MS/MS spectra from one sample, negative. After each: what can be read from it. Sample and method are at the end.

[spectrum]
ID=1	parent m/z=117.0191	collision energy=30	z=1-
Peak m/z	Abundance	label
73.0294	100	C3H5O2- (loss of CO2)
117.0191	85	C4H5O4- (precursor)
99.0086	12	C4H3O3- (loss of H2O)
59.0137	8	C2H3O2- (loss of C2H2O2)
71.0501	5
71.0136	4
74.0247	2
75.0087	2
89.0243	1
44.9982	1
87.0086	1
99.9257	1
The ion is C4H5O4-. tR 21 s.

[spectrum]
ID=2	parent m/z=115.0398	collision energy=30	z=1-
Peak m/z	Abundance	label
115.0400	100	C5H7O3- (precursor)
71.0503	36	C4H7O- (loss of CO2)
59.0139	34	C2H3O2- (loss of C3H4O)
74.0247	15
41.9984	13
Likely formula C5H8O3 ([M-H]-, ion C5H7O3-). tR 18 s.
Ranked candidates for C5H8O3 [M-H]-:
5-oxopentanoate, O=CCCCC(=O)O: 14%
3-hydroxypent-3-enoic acid, CC=C(O)CC(=O)O: 9%
4-hydroxypent-2-enoic acid, CC(O)C=CC(=O)O: 3%
none of these: 74%

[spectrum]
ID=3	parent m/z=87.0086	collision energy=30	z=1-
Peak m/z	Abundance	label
87.0086	100	C3H3O3- (precursor)
43.0189	9	C2H3O- (loss of CO2)
41.0032	2	C2HO- (loss of CH2O2)
44.0141	1
The ion is C3H3O3-. tR 10 s.

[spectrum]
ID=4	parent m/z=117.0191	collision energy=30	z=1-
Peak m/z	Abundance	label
73.0294	100	C3H5O2- (loss of CO2)
117.0191	88	C4H5O4- (precursor)
99.0086	12	C4H3O3- (loss of H2O)
59.0137	7	C2H3O2- (loss of C2H2O2)
71.0502	6
71.0138	3
74.0247	3
75.0088	2
The ion is C4H5O4-. tR 26 s.

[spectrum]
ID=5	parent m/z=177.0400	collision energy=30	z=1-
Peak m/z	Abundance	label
44.9982	100	CHO2- (loss of C5H8O4)
141.8680	93
99.0087	29	C4H3O3- (loss of C2H6O3)
59.0137	28	C2H3O2- (loss of C4H6O4)
129.0200	24	C5H5O4- (loss of CH4O2)
The ion is C6H9O6-. tR 5 s.

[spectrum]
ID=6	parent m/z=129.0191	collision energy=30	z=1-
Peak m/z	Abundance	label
85.0294	100	C4H5O2- (loss of CO2)
129.0193	87	C5H5O4- (precursor)
44.9982	21	CHO2- (loss of C4H4O2)
101.0244	20	C4H5O3- (loss of CO)
73.0297	10	C3H5O2- (loss of C2O2)
59.0137	8	C2H3O2- (loss of C3H2O2)
111.0092	6	C5H3O3- (loss of H2O)
57.0345	6	C3H5O- (loss of C2O3)
50.9710	6
73.9704	5
78.0597	5
76.9217	4
Likely formula C5H6O4 ([M-H]-, ion C5H5O4-). tR 13 s.
Ranked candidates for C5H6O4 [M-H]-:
Citraconic acid, CC(=CC(=O)O)C(=O)O: 20%
2-methyl-3,4-dioxobutanoic acid, CC(C(=O)O)C(=O)C=O: 7%
O=C1CCC(C(=O)O)O1: 4%
2,5-dioxopentanoic acid, O=CCCC(=O)C(=O)O: 4%
none of these: 65%

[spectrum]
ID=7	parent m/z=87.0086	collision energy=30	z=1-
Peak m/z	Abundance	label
87.0086	100	C3H3O3- (precursor)
43.0189	7	C2H3O- (loss of CO2)
41.0032	3	C2HO- (loss of CH2O2)
48.9426	1
The ion is C3H3O3-. tR 14 s.

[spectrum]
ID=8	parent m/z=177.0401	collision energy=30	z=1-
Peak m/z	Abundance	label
44.9982	100	CHO2- (loss of C5H8O4)
141.8681	92
59.0139	28	C2H3O2- (loss of C4H6O4)
129.0190	27	C5H5O4- (loss of CH4O2)
89.0247	25	C3H5O3- (loss of C3H4O3)
The ion is C6H9O6-. tR 23 s.

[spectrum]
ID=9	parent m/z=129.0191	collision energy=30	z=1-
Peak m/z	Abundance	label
85.0293	100	C4H5O2- (loss of CO2)
129.0190	71	C5H5O4- (precursor)
101.0243	27	C4H5O3- (loss of CO)
44.9980	15	CHO2- (loss of C4H4O2)
88.0405	9
73.0294	8	C3H5O2- (loss of C2O2)
59.0138	7	C2H3O2- (loss of C3H2O2)
61.0397	6
57.0344	5	C3H5O- (loss of C2O3)
Likely formula C5H6O4 ([M-H]-, ion C5H5O4-). tR 17 s.
Ranked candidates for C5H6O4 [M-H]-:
Citraconic acid, CC(=CC(=O)O)C(=O)O: 20%
2-methyl-3,4-dioxobutanoic acid, CC(C(=O)O)C(=O)C=O: 7%
O=C1CCC(C(=O)O)O1: 4%
2,5-dioxopentanoic acid, O=CCCC(=O)C(=O)O: 4%
none of these: 65%

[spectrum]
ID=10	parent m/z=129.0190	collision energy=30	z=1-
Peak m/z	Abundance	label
85.0294	100	C4H5O2- (loss of CO2)
129.0193	82	C5H5O4- (precursor)
101.0242	22	C4H5O3- (loss of CO)
44.9982	18	CHO2- (loss of C4H4O2)
88.0403	8
Likely formula C5H6O4 ([M-H]-, ion C5H5O4-). tR 4 s.
Ranked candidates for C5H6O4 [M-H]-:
Citraconic acid, CC(=CC(=O)O)C(=O)O: 20%
2-methyl-3,4-dioxobutanoic acid, CC(C(=O)O)C(=O)C=O: 7%
O=C1CCC(C(=O)O)O1: 4%
2,5-dioxopentanoic acid, O=CCCC(=O)C(=O)O: 4%
none of these: 65%

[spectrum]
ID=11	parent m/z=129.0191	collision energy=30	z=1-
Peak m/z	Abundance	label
85.0293	100	C4H5O2- (loss of CO2)
129.0193	80	C5H5O4- (precursor)
44.9981	27	CHO2- (loss of C4H4O2)
101.0245	24	C4H5O3- (loss of CO)
73.0293	8	C3H5O2- (loss of C2O2)
59.0134	7	C2H3O2- (loss of C3H2O2)
74.0968	6
82.0246	5
Likely formula C5H6O4 ([M-H]-, ion C5H5O4-). tR 8 s.
Ranked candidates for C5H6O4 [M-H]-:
Citraconic acid, CC(=CC(=O)O)C(=O)O: 20%
2-methyl-3,4-dioxobutanoic acid, CC(C(=O)O)C(=O)C=O: 7%
O=C1CCC(C(=O)O)O1: 4%
2,5-dioxopentanoic acid, O=CCCC(=O)C(=O)O: 4%
none of these: 65%

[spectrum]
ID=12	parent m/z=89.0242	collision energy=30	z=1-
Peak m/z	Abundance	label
89.0242	100	C3H5O3- (precursor)
43.0189	13	C2H3O- (loss of CH2O2)
60.9930	7	CHO3- (loss of C2H4)
59.0138	4	C2H3O2- (loss of CH2O)
41.0032	2	C2HO- (loss of CH4O2)
71.0136	1	C3H3O2- (loss of H2O)
The ion is C3H5O3-. tR 5 s.

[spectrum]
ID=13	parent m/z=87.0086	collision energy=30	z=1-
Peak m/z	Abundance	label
87.0086	100	C3H3O3- (precursor)
43.0188	6	C2H3O- (loss of CO2)
41.0033	2	C2HO- (loss of CH2O2)
52.9356	1
The ion is C3H3O3-. tR 6 s.

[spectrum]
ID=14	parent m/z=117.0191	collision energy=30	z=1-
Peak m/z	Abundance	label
73.0294	100	C3H5O2- (loss of CO2)
117.0191	84	C4H5O4- (precursor)
99.0086	11	C4H3O3- (loss of H2O)
59.0138	8	C2H3O2- (loss of C2H2O2)
71.0502	5
71.0137	3
74.0246	3
75.0086	2
99.9259	1
89.0242	1
87.0088	1
44.9982	1
The ion is C4H5O4-. tR 17 s.

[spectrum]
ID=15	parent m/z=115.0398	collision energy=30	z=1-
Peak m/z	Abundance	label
115.0398	100	C5H7O3- (precursor)
71.0504	31	C4H7O- (loss of CO2)
59.0139	18	C2H3O2- (loss of C3H4O)
74.0249	11
41.9986	8
106.1077	8
Likely formula C5H8O3 ([M-H]-, ion C5H7O3-). tR 23 s.
Ranked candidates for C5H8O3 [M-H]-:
5-oxopentanoate, O=CCCCC(=O)O: 30%
4-hydroxypent-2-enoic acid, CC(O)C=CC(=O)O: 13%
3-Oxopentanoic acid, CCC(=O)CC(=O)O: 7%
alpha-Ketoisovaleric acid, CC(C)C(=O)C(=O)O: 4%
none of these: 46%

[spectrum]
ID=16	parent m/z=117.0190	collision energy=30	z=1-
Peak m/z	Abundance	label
73.0294	100	C3H5O2- (loss of CO2)
117.0190	86	C4H5O4- (precursor)
99.0083	15	C4H3O3- (loss of H2O)
59.0139	8	C2H3O2- (loss of C2H2O2)
71.0501	6
71.0137	4	C3H3O2- (loss of CH2O2)
74.0248	3
The ion is C4H5O4-. tR 3 s.

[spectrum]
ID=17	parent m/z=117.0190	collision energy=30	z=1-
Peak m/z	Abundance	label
73.0294	100	C3H5O2- (loss of CO2)
117.0191	85	C4H5O4- (precursor)
99.0087	12	C4H3O3- (loss of H2O)
59.0138	9	C2H3O2- (loss of C2H2O2)
71.0501	6
71.0137	5	C3H3O2- (loss of CH2O2)
74.0248	3
75.0087	2
44.9981	1
89.0245	1
The ion is C4H5O4-. tR 8 s.

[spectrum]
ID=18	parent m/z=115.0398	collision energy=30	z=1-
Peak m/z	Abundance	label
115.0398	100	C5H7O3- (precursor)
71.0503	34	C4H7O- (loss of CO2)
59.0139	30	C2H3O2- (loss of C3H4O)
74.0246	13
98.0243	13
Likely formula C5H8O3 ([M-H]-, ion C5H7O3-). tR 14 s.
Ranked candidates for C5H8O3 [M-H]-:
5-oxopentanoate, O=CCCCC(=O)O: 14%
3-hydroxypent-3-enoic acid, CC=C(O)CC(=O)O: 9%
4-hydroxypent-2-enoic acid, CC(O)C=CC(=O)O: 3%
none of these: 74%

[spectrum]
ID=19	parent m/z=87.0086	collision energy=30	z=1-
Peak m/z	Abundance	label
87.0086	100	C3H3O3- (precursor)
43.0189	9	C2H3O- (loss of CO2)
41.0032	2	C2HO- (loss of CH2O2)
51.9117	1
The ion is C3H3O3-. tR 23 s.

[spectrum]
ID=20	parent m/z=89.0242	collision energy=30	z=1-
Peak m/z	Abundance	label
89.0242	100	C3H5O3- (precursor)
43.0189	16	C2H3O- (loss of CH2O2)
60.9930	7	CHO3- (loss of C2H4)
59.0138	4	C2H3O2- (loss of CH2O)
41.0032	1	C2HO- (loss of CH4O2)
71.0137	1	C3H3O2- (loss of H2O)
The ion is C3H5O3-. tR 1 s.

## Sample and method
Organism: Mus musculus
Acquired on: Thermo Orbitrap Exploris 120
Study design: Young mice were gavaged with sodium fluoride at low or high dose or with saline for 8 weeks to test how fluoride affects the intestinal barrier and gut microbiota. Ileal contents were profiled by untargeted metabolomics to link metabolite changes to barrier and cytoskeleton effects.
Extract: 80% methanol-water
Treatment: saline control (gavage)
Time: 8 weeks
Material: ileal contents
Strain: C57BL/6J
Dose: 0 mg/kg
Project: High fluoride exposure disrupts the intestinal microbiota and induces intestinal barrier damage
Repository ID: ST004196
